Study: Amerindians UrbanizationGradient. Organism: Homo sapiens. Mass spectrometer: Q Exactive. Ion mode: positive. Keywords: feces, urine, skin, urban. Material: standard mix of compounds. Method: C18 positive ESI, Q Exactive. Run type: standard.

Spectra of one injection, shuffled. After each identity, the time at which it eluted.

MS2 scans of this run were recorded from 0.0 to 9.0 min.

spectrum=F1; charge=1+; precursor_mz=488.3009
(57.0704,22)
(74.0967,999) <C4H12N+>
(119.0856,616) <C9H11+>
(135.0806,124) <C9H11O+>
(415.2107,21)
Assignment: Formula only (level 4): ion C28H42NO6+; adduct uncertain. RT = 4.9 min

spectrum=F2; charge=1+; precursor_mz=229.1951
(57.0704,459) <C4H9+>
(69.0706,117) <C5H9+>
(71.0861,181) <C5H11+>
(81.0704,132) <C6H9+>
(93.0706,121) <C7H9+>
(95.0855,148) <C7H11+>
(109.1013,230) <C8H13+>
(145.1012,211) <C11H13+ (C6H12 lost)>
(159.1169,503) <C12H15+ (C5H10 lost)>
(173.1328,999) <C13H17+ (C4H8 lost)>
(217.1523,109)
(229.1948,625) <C17H25+ precursor>
Assignment: Composition C17H25+; not identified further. RT = 0.3 min

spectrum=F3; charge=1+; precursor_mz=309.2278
(59.0497,999) <C3H7O+>
(75.9858,64)
(109.0646,61) <C7H9O+>
(117.0912,131) <C6H13O2+>
(125.0956,64) <C8H13O+>
(245.0696,115)
(263.0796,96)
(286.9297,64)
Assignment: Likely formula C15H32O6 ([M+H]+, ion C15H33O6+). Class: Organooxygen compounds. RT = 3.0 min.
Ranked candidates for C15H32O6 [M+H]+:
- PPG (5), CC(O)COC(C)COC(C)COC(C)COC(C)CO 28%
- CC(O)COCC(C)OC(C)COCC(C)OC(C)CO 8%
- CC(O)COC(C)COCC(C)OCC(C)OCC(C)O 4%
- OCCCOCCCOCCCOCCCOCCCO 3%
- other 57%

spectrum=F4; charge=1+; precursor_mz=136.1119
(91.0544,852) <C7H7+ (C2H7N lost)>
(92.0576,35)
(95.0605,67)
(96.0682,22)
(109.0763,58)
(119.0604,62)
(121.0886,32)
(126.9721,20)
(136.1122,999) <C9H14N+ precursor>
Assignment: Composition C9H14N+; not identified further. RT = 7.7 min

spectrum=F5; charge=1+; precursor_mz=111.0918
(56.0501,22) <C3H6N+ (C3H5N lost)>
(68.0500,98) <C4H6N+ (C2H5N lost)>
(69.0452,173) <C3H5N2+ (C3H6 lost)>
(70.0292,44)
(70.0656,291) <C4H8N+ (C2H3N lost)>
(71.0608,80) <C3H7N2+ (C3H4 lost)>
(82.0528,18)
(83.0606,48) <C4H7N2+ (C2H4 lost)>
(84.0810,19) <C5H10N+ (HCN lost)>
(85.0761,42) <C4H9N2+ (C2H2 lost)>
(87.0042,61)
(88.0045,61)
(89.0021,22)
(93.0450,19)
(94.0653,41) <C6H8N+ (NH3 lost)>
(95.0605,42) <C5H7N2+ (CH4 lost)>
(97.0096,36)
(111.0918,999) <C6H11N2+ precursor>
Assignment: Composition C6H11N2+; not identified further. RT = 5.9 min

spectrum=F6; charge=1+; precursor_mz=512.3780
(57.0704,415) <C4H9+>
(59.0497,45) <C3H7O+>
(71.0859,331) <C5H11+>
(73.0287,999) <C3H5O2+>
(83.0857,66) <C6H11+>
(85.1012,305) <C6H13+>
(87.0439,55) <C4H7O2+>
(89.0598,811) <C4H9O2+>
(133.0861,549) <C6H13O3+>
(138.0545,150)
(142.0267,299) <C6H6O4+•>
(177.1115,69) <C8H17O4+>
(204.0865,60) <C8H14NO5+>
(229.2159,55) <C14H29O2+>
(242.2840,215) <C16H36N+>
(327.2014,53) <C14H31O8+>
(447.3507,51)
(467.3583,67) <C24H51O8+ (CH3NO lost)>
Assignment: Composition C25H54NO9+; not identified further. Class: Carboxylic acids and derivatives. RT = 5.4 min

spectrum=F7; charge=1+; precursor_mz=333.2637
(57.0705,371) <C4H9+>
(67.0547,423) <C5H7+>
(69.0704,186) <C5H9+>
(81.0701,707) <C6H9+>
(85.0650,198) <C5H9O+>
(85.1014,305) <C6H13+>
(95.0857,523) <C7H11+>
(107.0854,159) <C8H11+>
(109.1014,406) <C8H13+>
(113.0963,311) <C7H13O+>
(121.1014,222) <C9H13+>
(123.1171,214) <C9H15+>
(127.1119,298) <C8H15O+>
(133.1014,172) <C10H13+>
(135.1169,216) <C10H15+>
(147.1167,176) <C11H15+>
(187.1332,180) <C10H19O3+>
(279.2319,999) <C18H31O2+ (3 H2O lost)>
Assignment: Likely formula C18H36O5 ([M+H]+, ion C18H37O5+). Class: Fatty Acyls. RT = 4.4 min.
Ranked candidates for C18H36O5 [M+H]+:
- CCCCCC(O)C(O)CC(O)CCCCCCCCC(=O)O (in silico) 5%
- 9,10,13-trihydroxystearic acid, CCCCCC(O)CCC(O)C(O)CCCCCCCC(=O)O 4%
- 9,12,13-trihydroxyoctadecanoic acid, CCCCCC(O)C(O)CCC(O)CCCCCCCC(=O)O (in silico) 3%
- other 88%

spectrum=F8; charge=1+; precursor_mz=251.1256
(57.0342,108) <C3H5O+>
(59.0497,773) <C3H7O+>
(79.0548,61) <C6H7+>
(80.9480,64)
(81.0701,62) <C6H9+>
(84.9601,91)
(93.0701,67) <C7H9+>
(103.8948,67)
(117.0703,101) <C9H9+>
(117.0913,103) <C6H13O2+>
(124.9529,62)
(129.0697,223) <C10H9+>
(147.1173,62) <C11H15+>
(163.0748,77) <C10H11O2+ (C2H9NaO2 lost)>
(210.9511,68)
(229.0752,75)
(232.9304,70)
(251.1244,999) <C12H20NaO4+ precursor>
Assignment: Composition C12H20NaO4+; not identified further. This ion alone may not settle the call. RT = 3.3 min

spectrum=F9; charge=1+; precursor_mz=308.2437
(57.0340,999) <C3H5O+>
(59.0497,352) <C3H7O+>
(81.0700,51) <C6H9+>
(99.0805,200) <C6H11O+>
(115.0753,72) <C6H11O2+>
(117.0912,71) <C6H13O2+>
(157.1224,358) <C9H17O2+>
(208.1997,30)
(215.1643,34)
(245.0703,57)
(267.1532,41)
(291.2162,147) <C15H31O5+ (NH3 lost)>
Assignment: Likely formula C15H30O5 ([M+NH4]+, ion C15H34NO5+). RT = 3.7 min.
Ranked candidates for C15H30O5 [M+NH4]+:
- C=CCOCC(C)OCC(C)OCC(C)OCC(C)O 44%
- 2-[2-[2-(2-prop-2-enoxypropoxy)propoxy]propoxy]propan-1-ol, C=CCOC(C)COC(C)COC(C)COC(C)CO 9%
- CC1COC(C)COC(C)COC(C)COC(C)CO1 (in silico) 3%
- other 44%

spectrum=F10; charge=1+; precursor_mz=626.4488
(57.0340,999) <C3H5O+>
(59.0496,265) <C3H7O+>
(81.0702,30)
(87.0443,142) <C4H7O2+>
(89.0596,22)
(97.0645,21)
(99.0804,169) <C6H11O+>
(101.0963,30)
(115.0754,128) <C6H11O2+>
(117.0911,70) <C6H13O2+>
(157.1224,420) <C9H17O2+>
(215.1645,24)
(240.2689,228) <C16H34N+>
(242.2843,103) <C16H36N+>
Assignment: Composition C31H64NO11+; not identified further. RT = 5.4 min

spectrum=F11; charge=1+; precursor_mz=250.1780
(57.0704,135) <C4H9+>
(59.0497,895) <C3H7O+>
(74.0684,19)
(81.0703,29)
(84.9599,45)
(95.0856,27)
(107.0853,24)
(115.1116,41) <C7H15O+>
(129.0701,30)
(143.9970,26)
(149.0602,41)
(205.1231,33)
(217.0645,22)
(250.1781,999) <C13H25NNaO2+ precursor>
Assignment: Composition C13H25NNaO2+; not identified further. This ion alone may not settle the call. RT = 4.0 min

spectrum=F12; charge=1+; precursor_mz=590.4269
(57.0705,165) <C4H9+>
(71.0859,368) <C5H11+>
(85.1014,246) <C6H13+>
(87.0442,138) <C4H7O2+>
(89.0599,999)
(121.0648,198) <C8H9O+>
(131.0702,42) <C6H11O3+>
(133.0860,643)
(147.0806,92) <C10H11O+>
(149.0969,41) <C10H13O+>
(163.1115,43) <C11H15O+>
(165.0914,158) <C10H13O2+>
(177.1124,195)
(242.2837,95)
(247.2060,177) <C17H27O+>
(291.2312,265)
(335.2588,42)
(573.3971,46)
Assignment: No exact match. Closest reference: Nonoxynol-9, CCCCCCCCCc1ccc(OCCOCCOCCOCCOCCOCCOCCOCCOCCO)cc1 ([M+NH4]+ 634.4525), shifted by -44.0262 (-C2H4O). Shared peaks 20, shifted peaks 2. So [M+NH4]+ of C31H56O9. RT = 5.4 min

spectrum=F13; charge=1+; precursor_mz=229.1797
(67.0548,331) <C5H7+>
(81.0701,844) <C6H9+>
(83.0495,926) <C5H7O+>
(83.0858,191) <C6H11+>
(85.0649,200) <C5H9O+>
(93.0700,343) <C7H9+>
(95.0856,999) <C7H11+>
(105.0702,143) <C8H9+>
(107.0858,170) <C8H11+>
(109.1014,705) <C8H13+>
(111.0804,157) <C7H11O+>
(119.0853,138) <C9H11+>
(123.1169,322) <C9H15+>
(147.1171,138) <C11H15+ (C2H10O3 lost)>
(167.1431,142) <C11H19O+ (C2H6O2 lost)>
(179.1436,468) <C12H19O+ (CH6O2 lost)>
(197.1536,164) <C12H21O2+ (CH4O lost)>
(229.1792,578) <C13H25O3+ precursor>
Assignment: Likely formula C13H24O3 ([M+H]+, ion C13H25O3+). RT = 4.3 min

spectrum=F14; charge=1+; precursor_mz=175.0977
(82.0528,387)
(83.0606,405) <C4H7N2+ (C5H4N2 lost)>
(87.0446,34)
(93.0450,180) <C5H5N2+ (C4H6N2 lost)>
(94.0526,164) <C5H6N2+•>
(95.0604,131) <C5H7N2+ (C4H4N2 lost)>
(105.0703,36)
(107.0605,122) <C6H7N2+ (C3H4N2 lost)>
(108.0680,128) <C6H8N2+•>
(119.0853,41)
(120.0555,36)
(133.0637,123) <C7H7N3+•>
(134.0714,605) <C7H8N3+ (C2H3N lost)>
(135.0791,999) <C7H9N3+•>
(148.0876,37)
(153.0904,37)
(161.0823,48) <C8H9N4+ (CH2 lost)>
(175.0983,498) <C9H11N4+ precursor>
Assignment: Composition C9H11N4+; not identified further. RT = 0.5 min

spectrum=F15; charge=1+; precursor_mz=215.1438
(57.0340,80) <C3H5O+>
(91.0544,629) <C7H7+>
(95.0855,219) <C7H11+>
(105.0700,209) <C8H9+>
(117.0698,272) <C9H9+ (C6H10O lost)>
(123.0805,73) <C8H11O+ (C7H8 lost)>
(131.0491,204) <C9H7O+ (C6H12 lost)>
(131.0856,231) <C10H11+ (C5H8O lost)>
(133.0646,272) <C9H9O+ (C6H10 lost)>
(141.0697,203) <C11H9+ (C4H10O lost)>
(145.0652,398) <C10H9O+ (C5H10 lost)>
(145.1014,80) <C11H13+ (C4H6O lost)>
(151.9384,220)
(155.0857,468) <C12H11+ (C3H8O lost)>
(159.0806,288) <C11H11O+ (C4H8 lost)>
(169.1009,215) <C13H13+ (C2H6O lost)>
(173.0965,115) <C12H13O+ (C3H6 lost)>
(215.1429,999) <C15H19O+ precursor>
Assignment: Composition C15H19O+; not identified further. RT = 5.3 min

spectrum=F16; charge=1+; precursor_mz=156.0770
(67.0547,44) <C5H7+ (CH3N3O2 lost)>
(69.0451,456) <C3H5N2+ (C3H5NO2 lost)>
(69.0702,47) <C5H9+ (CHN3O2 lost)>
(70.0656,97) <C4H8N+ (C2H2N2O2 lost)>
(71.0608,84) <C3H7N2+ (C3H3NO2 lost)>
(72.0812,86) <C4H10N+ (C2N2O2 lost)>
(83.0604,48) <C4H7N2+ (C2H3NO2 lost)>
(97.0650,155)
(97.0762,139) <C5H9N2+ (CHNO2 lost)>
(98.0965,142)
(109.0762,45)
(110.0714,999) <C5H8N3+ (CH2O2 lost)>
(111.0918,123)
(112.0870,110) <C5H10N3+ (CO2 lost)>
(114.0664,43) <C4H8N3O+ (C2H2O lost)>
(114.1026,243)
(138.1029,106)
(156.0806,47)
Assignment: Likely formula C6H9N3O2 ([M+H]+, ion C6H10N3O2+). RT = 6.6 min.
Ranked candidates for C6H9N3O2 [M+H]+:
- histidine, NC(Cc1c[nH]cn1)C(=O)O 31%
- other 69%

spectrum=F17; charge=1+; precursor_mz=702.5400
(57.0704,292) <C4H9+>
(59.0496,170) <C3H7O+>
(69.0703,30)
(71.0859,309) <C5H11+>
(73.0652,67) <C4H9O+>
(83.0857,27)
(85.1014,238) <C6H13+>
(87.0441,179) <C4H7O2+>
(89.0598,999) <C4H9O2+>
(95.0855,28)
(107.0704,33)
(117.0910,110) <C6H13O2+>
(133.0860,690) <C6H13O3+>
(177.1126,182) <C8H17O4+>
(184.0733,253) <C9H12O4+•>
(227.2010,72) <C14H27O2+>
(339.2898,79) <C21H39O3+>
(447.3477,30)
Assignment: Likely formula C35H72O12 ([M+NH4]+, ion C35H76NO12+). Class: Organooxygen compounds. RT = 5.5 min.
Ranked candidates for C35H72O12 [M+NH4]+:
- CCCCCCCCCCCCCOCCOCCOCCOCCOCCOCCOCCOCCOCCOCCOCCO 30%
- CC(C)CCCCCCCCCCOCCOCCOCCOCCOCCOCCOCCOCCOCCOCCOCCO 8%
- other 62%

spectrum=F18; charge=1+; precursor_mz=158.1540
(55.9350,16)
(56.9654,26)
(57.0705,102) <C4H9+>
(69.0702,16) <C5H9+ (C4H11NO lost)>
(90.9768,11)
(97.0077,20)
(97.0649,54)
(102.0914,384) <C5H12NO+ (C4H8 lost)>
(106.9920,27)
(116.1072,11)
(125.0027,64)
(128.9507,21)
(129.0702,16)
(131.0859,27)
(135.9454,11)
(141.0908,13)
(146.9614,13)
(158.1542,999) <C9H20NO+ precursor>
Assignment: Likely formula C9H19NO ([M+H]+, ion C9H20NO+). RT = 4.0 min
